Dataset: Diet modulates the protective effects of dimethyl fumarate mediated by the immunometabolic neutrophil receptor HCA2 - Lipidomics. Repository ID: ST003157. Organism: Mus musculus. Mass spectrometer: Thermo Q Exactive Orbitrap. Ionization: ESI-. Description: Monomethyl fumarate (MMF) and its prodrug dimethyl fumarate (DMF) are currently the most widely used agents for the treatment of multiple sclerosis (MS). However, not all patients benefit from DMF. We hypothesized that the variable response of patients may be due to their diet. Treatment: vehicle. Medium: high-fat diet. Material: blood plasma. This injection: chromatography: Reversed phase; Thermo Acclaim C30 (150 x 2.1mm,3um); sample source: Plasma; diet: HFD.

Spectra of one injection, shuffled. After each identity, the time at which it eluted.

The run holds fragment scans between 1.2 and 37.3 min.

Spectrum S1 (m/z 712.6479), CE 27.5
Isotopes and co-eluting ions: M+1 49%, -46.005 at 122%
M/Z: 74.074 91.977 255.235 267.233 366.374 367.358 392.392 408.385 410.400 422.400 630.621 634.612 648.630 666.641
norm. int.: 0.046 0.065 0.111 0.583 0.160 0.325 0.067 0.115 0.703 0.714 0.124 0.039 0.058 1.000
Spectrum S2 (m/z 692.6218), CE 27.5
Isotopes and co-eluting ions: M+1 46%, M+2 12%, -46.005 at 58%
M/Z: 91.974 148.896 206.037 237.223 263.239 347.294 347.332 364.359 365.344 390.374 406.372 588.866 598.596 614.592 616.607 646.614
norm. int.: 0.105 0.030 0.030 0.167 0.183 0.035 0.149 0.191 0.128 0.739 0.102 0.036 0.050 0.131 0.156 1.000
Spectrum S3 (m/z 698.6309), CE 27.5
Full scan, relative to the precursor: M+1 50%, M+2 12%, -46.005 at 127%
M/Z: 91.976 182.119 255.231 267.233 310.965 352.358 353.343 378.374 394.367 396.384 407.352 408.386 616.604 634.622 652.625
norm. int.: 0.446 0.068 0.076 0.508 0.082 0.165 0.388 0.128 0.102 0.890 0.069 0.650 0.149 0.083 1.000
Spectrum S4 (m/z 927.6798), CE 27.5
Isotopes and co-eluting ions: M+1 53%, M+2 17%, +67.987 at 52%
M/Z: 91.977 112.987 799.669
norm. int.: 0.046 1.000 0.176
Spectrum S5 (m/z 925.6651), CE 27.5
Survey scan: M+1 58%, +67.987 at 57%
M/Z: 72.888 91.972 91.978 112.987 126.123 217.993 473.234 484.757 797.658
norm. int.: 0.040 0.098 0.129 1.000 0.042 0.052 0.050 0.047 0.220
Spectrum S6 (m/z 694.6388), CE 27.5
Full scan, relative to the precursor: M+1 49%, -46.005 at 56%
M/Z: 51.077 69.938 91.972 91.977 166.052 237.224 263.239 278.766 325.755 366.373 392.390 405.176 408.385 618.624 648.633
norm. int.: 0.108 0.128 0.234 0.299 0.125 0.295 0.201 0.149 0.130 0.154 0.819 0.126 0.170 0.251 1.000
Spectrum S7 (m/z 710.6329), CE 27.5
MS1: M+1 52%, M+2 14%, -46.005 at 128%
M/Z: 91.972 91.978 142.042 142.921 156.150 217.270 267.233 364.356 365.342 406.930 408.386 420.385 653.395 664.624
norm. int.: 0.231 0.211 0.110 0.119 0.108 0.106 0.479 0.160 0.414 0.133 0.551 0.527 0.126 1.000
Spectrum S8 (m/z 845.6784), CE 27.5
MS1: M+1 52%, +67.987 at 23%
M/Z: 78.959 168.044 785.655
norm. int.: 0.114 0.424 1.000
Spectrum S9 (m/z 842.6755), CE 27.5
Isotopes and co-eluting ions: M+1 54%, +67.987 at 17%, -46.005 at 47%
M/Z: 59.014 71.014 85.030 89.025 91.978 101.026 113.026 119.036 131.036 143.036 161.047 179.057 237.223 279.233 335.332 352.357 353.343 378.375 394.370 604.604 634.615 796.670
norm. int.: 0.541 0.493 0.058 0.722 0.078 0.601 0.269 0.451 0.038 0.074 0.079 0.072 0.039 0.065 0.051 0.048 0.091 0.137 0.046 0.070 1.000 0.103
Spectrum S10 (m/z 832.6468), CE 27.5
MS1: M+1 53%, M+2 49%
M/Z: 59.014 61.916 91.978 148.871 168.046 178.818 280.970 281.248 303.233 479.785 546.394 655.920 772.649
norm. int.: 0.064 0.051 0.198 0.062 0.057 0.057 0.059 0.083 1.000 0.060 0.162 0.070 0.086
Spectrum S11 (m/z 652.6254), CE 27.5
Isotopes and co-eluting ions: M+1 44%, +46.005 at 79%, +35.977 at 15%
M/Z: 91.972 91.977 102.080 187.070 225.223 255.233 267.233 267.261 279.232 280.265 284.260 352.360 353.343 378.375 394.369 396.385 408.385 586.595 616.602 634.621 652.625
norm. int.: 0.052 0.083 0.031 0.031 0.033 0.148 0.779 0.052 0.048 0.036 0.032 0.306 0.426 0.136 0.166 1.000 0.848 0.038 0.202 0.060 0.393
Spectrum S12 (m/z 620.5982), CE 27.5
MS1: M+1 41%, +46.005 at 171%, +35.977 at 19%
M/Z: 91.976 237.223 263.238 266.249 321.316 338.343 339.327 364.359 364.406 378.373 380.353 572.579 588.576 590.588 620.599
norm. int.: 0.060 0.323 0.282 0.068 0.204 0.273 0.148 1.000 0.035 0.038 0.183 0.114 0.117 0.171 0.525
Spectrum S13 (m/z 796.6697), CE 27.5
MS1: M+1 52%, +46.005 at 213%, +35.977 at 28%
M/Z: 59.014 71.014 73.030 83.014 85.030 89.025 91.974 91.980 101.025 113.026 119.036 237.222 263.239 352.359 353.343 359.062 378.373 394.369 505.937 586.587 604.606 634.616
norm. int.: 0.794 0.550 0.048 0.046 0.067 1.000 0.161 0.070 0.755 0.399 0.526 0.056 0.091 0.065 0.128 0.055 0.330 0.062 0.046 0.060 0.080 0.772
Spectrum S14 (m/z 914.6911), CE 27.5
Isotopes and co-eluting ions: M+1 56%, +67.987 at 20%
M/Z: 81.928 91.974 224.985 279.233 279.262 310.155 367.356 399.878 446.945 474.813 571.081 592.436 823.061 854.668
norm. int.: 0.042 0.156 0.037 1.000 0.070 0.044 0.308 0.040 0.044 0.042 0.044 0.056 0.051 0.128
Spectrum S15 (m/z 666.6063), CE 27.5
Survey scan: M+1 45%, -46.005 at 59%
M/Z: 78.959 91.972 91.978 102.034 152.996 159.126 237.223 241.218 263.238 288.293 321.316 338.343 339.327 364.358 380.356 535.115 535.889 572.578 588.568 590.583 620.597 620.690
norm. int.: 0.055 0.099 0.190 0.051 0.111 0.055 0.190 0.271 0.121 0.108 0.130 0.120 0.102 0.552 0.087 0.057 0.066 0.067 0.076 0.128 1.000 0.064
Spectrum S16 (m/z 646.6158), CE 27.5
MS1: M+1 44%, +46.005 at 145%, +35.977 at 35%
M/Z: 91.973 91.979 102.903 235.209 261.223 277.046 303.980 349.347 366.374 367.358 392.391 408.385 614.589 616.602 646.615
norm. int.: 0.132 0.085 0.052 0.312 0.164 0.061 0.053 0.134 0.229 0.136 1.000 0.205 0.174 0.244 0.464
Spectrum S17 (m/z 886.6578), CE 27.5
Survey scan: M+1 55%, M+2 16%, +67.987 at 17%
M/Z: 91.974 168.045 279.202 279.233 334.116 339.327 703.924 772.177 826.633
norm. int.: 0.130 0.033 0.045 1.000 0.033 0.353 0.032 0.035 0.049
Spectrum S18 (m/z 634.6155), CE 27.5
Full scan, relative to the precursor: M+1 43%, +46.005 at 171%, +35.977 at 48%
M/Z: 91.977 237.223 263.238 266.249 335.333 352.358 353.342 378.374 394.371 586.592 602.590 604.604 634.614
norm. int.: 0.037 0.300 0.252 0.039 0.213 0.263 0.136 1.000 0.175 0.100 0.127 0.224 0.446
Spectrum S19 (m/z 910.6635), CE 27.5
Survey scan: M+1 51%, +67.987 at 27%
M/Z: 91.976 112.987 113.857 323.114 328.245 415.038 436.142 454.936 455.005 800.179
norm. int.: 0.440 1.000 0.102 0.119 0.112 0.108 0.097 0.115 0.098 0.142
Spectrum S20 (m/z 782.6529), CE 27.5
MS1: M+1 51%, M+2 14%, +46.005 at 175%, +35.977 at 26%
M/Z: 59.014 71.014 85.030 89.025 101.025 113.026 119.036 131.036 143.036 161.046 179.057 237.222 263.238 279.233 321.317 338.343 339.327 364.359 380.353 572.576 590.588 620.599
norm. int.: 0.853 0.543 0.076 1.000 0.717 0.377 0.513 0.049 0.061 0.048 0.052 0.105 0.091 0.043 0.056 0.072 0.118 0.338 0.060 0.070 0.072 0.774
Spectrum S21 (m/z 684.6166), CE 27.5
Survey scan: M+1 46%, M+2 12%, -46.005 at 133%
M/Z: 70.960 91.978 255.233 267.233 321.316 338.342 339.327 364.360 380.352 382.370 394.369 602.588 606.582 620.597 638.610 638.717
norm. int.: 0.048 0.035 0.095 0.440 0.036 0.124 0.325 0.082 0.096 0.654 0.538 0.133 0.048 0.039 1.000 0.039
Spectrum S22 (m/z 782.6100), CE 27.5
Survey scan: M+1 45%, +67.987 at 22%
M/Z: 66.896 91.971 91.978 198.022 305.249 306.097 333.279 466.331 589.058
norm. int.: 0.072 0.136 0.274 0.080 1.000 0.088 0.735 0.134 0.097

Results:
S1 (712.6479): Ion formula C43H86NO6-; adduct and structure open. Class: Sphingolipids. tR 17.34 min.
Annotated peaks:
  255.235 C16H31O2-
  267.233 C17H31O2-
  366.374 C24H48NO-
  367.358 C24H47O2-
  392.392 C26H50NO-
  408.385 C26H50NO2-
  410.400 C26H52NO2-
  422.400 C27H52NO2-
  630.621 C42H80NO2- (loss of CH6O4)
  648.630 C42H82NO3- (loss of CH2O2 + H2O)
  666.641 C42H84NO4- (loss of CH2O2)
S2 (692.6218): Ion formula C43H82NO5-; adduct and structure open. Class: Sphingolipids. tR 16.51 min.
Annotated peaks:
  237.223 C16H29O-
  263.239 C18H31O-
  347.332 C24H43O-
  364.359 C24H46NO-
  365.344 C24H45O2-
  390.374 C26H48NO-
  406.372 C26H48NO2-
  598.596 C41H76NO- (loss of C2H6O4)
  614.592 C41H76NO2- (loss of C2H6O3)
  616.607 C41H78NO2- (loss of C2H4O3)
  646.614 C42H80NO3- (loss of CH2O2)
S3 (698.6309): Ion formula C42H84NO6-; adduct and structure open. Class: Sphingolipids. tR 16.70 min.
Annotated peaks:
  182.119 C10H16NO2-
  267.233 C17H31O2-
  352.358 C23H46NO-
  353.343 C23H45O2-
  378.374 C25H48NO-
  394.367 C25H48NO2-
  396.384 C25H50NO2-
  408.386 C26H50NO2-
  616.604 C41H78NO2- (loss of CH6O4)
  634.622 C41H80NO3- (loss of CH2O2 + H2O)
  652.625 C41H82NO4- (loss of CH2O2)
S4 (927.6798): Ion formula C49H97N2NaO10P-; adduct and structure open. This ion alone may not settle the call. tR 16.91 min.
S5 (925.6651): Ion formula C49H95N2NaO10P-; adduct and structure open. This ion alone may not settle the call. tR 15.68 min.
Annotated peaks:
  112.987 C2H2NaO4-
S6 (694.6388): Ion formula C43H84NO5-; adduct and structure open. Class: Sphingolipids. tR 18.13 min.
Annotated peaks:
  166.052 C8H8NO3-
  237.224 C16H29O-
  263.239 C18H31O-
  366.373 C24H48NO-
  392.390 C26H50NO-
  408.385 C26H50NO2-
  618.624 C41H80NO2- (loss of C2H4O3)
  648.633 C42H82NO3- (loss of CH2O2)
S7 (710.6329): Ion formula C43H84NO6-; adduct and structure open. Class: Sphingolipids. This ion alone may not settle the call. tR 15.75 min.
Annotated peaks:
  267.233 C17H31O2-
  365.342 C24H45O2-
  408.386 C26H50NO2-
  420.385 C27H50NO2-
  664.624 C42H82NO4- (loss of CH2O2)
S8 (845.6784): C47H94N2O8P-; most likely C46H93N2O6P as [M+HCOO]-. No structure assigned. Class: Sphingolipids. tR 16.15 min.
Annotated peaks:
  78.959 O3P-
  168.044 C4H11NO4P-
  785.655 C45H90N2O6P- (loss of C2H4O2)
S9 (842.6755): Ion formula C48H92NO10-; adduct and structure open. tR 16.26 min.
Annotated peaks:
  59.014 C2H3O2-
  71.014 C3H3O2-
  85.030 C4H5O2-
  89.025 C3H5O3-
  101.026 C4H5O3-
  113.026 C5H5O3-
  119.036 C4H7O4-
  143.036 C6H7O4-
  161.047 C6H9O5-
  179.057 C6H11O6-
  279.233 C18H31O2-
  335.332 C23H43O-
  352.357 C23H46NO-
  353.343 C23H45O2-
  378.375 C25H48NO-
  394.370 C25H48NO2-
  604.604 C40H78NO2-
  634.615 C41H80NO3-
  796.670 C47H90NO8- (loss of CH2O2)
S10 (832.6468): [M+Cl]- of HexCer 41:1;O2, C47H91NO8. This ion alone may not settle the call. tR 16.22 min.
Annotated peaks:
  59.014 C2H3O2-
  168.046 C11H6NO-
  281.248 C18H33O2-
  303.233 C20H31O2-
  546.394 C30H57ClNO5-
S11 (652.6254): Ion formula C41H82NO4-; adduct and structure open. Class: Sphingolipids. tR 16.70 min.
Annotated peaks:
  255.233 C16H31O2-
  267.233 C17H31O2-
  279.232 C18H31O2-
  352.360 C23H46NO-
  353.343 C23H45O2-
  378.375 C25H48NO-
  394.369 C25H48NO2-
  396.385 C25H50NO2-
  408.385 C26H50NO2-
  616.602 C41H78NO2- (loss of 2 H2O)
  634.621 C41H80NO3- (loss of H2O)
  652.625 precursor
S12 (620.5982): Level 3: C40H79NO3 | [M-H]- | Cer 40:1;O2 or isomer. Belongs to ceramide. tR 16.80 min.
Annotated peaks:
  237.223 C16H29O-
  263.238 C18H31O-
  321.316 C22H41O-
  338.343 C22H44NO-
  339.327 C22H43O2-
  364.359 C24H46NO-
  380.353 C24H46NO2-
  572.579 C39H74NO- (loss of CH4O2)
  588.576 C39H74NO2- (loss of CH4O)
  590.588 C39H76NO2- (loss of CH2O)
  620.599 precursor
S13 (796.6697): C47H90NO8-; most likely C47H91NO8 as [M-H]-. No structure assigned. tR 16.26 min.
Annotated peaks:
  59.014 C2H3O2-
  71.014 C3H3O2-
  73.030 C3H5O2-
  83.014 C4H3O2-
  85.030 C4H5O2-
  89.025 C3H5O3-
  101.025 C4H5O3-
  113.026 C5H5O3-
  119.036 C4H7O4-
  237.222 C16H29O-
  263.239 C18H31O-
  352.359 C23H46NO-
  353.343 C23H45O2-
  378.373 C25H48NO-
  394.369 C25H48NO2-
  604.606 C40H78NO2-
  634.616 C41H80NO3-
S14 (914.6911): C51H97NO10P-; most likely C50H96NO8P as [M+HCOO]-. No structure assigned. Class: Glycerophospholipids. tR 17.21 min.
Annotated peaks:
  279.233 C18H31O2-
  592.436 C31H63NO7P-
  854.668 C49H93NO8P- (loss of C2H4O2)
S15 (666.6063): Ion formula C41H80NO5-; adduct and structure open. Class: Sphingolipids. tR 16.65 min.
Annotated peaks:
  237.223 C16H29O-
  241.218 C15H29O2-
  263.238 C18H31O-
  288.293 C17H38NO2-
  321.316 C22H41O-
  338.343 C22H44NO-
  339.327 C22H43O2-
  364.358 C24H46NO-
  380.356 C24H46NO2-
  572.578 C39H74NO- (loss of C2H6O4)
  620.597 C40H78NO3- (loss of CH2O2)
S16 (646.6158): Ion formula C42H80NO3-; adduct and structure open. tR 16.98 min.
Annotated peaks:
  235.209 C16H27O-
  261.223 C18H29O-
  349.347 C24H45O-
  366.374 C24H48NO-
  367.358 C24H47O2-
  392.391 C26H50NO-
  408.385 C26H50NO2-
  614.589 C41H76NO2- (loss of CH4O)
  616.602 C41H78NO2- (loss of CH2O)
  646.615 precursor
S17 (886.6578): phosphatidylcholine; PC 18:2_22:0; C48H92NO8P; [M+HCOO]-. tR 15.71 min.
Annotated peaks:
  279.233 C18H31O2-
  339.327 C22H43O2-
  826.633 C47H89NO8P- (loss of C2H4O2)
S18 (634.6155): Ion formula C41H80NO3-; adduct and structure open. Class: Sphingolipids. tR 17.37 min.
Annotated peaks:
  237.223 C16H29O-
  263.238 C18H31O-
  335.333 C23H43O-
  352.358 C23H46NO-
  353.342 C23H45O2-
  378.374 C25H48NO-
  394.371 C25H48NO2-
  586.592 C40H76NO- (loss of CH4O2)
  602.590 C40H76NO2- (loss of CH4O)
  604.604 C40H78NO2- (loss of CH2O)
  634.614 precursor
S19 (910.6635): [M+CF3COO]- of HexCer 41:1;O2, C47H91NO8. This ion alone may not settle the call. tR 16.21 min.
S20 (782.6529): [M-H]- of HexCer 40:1;O2, C46H89NO8. tR 15.43 min.
Annotated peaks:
  59.014 C2H3O2-
  71.014 C3H3O2-
  85.030 C4H5O2-
  89.025 C3H5O3-
  101.025 C4H5O3-
  113.026 C5H5O3-
  119.036 C4H7O4-
  131.036 C5H7O4-
  143.036 C6H7O4-
  161.046 C6H9O5-
  179.057 C6H11O6-
  237.222 C16H29O-
  263.238 C18H31O-
  279.233 C18H31O2-
  321.317 C22H41O-
  338.343 C22H44NO-
  339.327 C22H43O2-
  364.359 C24H46NO-
  380.353 C24H46NO2-
  572.576 C39H74NO-
  590.588 C39H76NO2-
  620.599 C40H78NO3-
S21 (684.6166): Ion formula C41H82NO6-; adduct and structure open. Class: Sphingolipids. tR 15.91 min.
Annotated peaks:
  255.233 C16H31O2-
  267.233 C17H31O2-
  338.342 C22H44NO-
  339.327 C22H43O2-
  364.360 C24H46NO-
  380.352 C24H46NO2-
  382.370 C24H48NO2-
  394.369 C25H48NO2-
  602.588 C40H76NO2- (loss of CH6O4)
  606.582 C39H76NO3- (loss of C2H6O3)
  638.610 C40H80NO4- (loss of CH2O2)
S22 (782.6100): C45H85NO7P-; most likely C45H86NO7P as [M-H]-. No structure assigned. Class: Glycerophospholipids. tR 15.81 min.
Annotated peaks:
  305.249 C20H33O2-
  333.279 C22H37O2-
  466.331 C23H49NO6P-
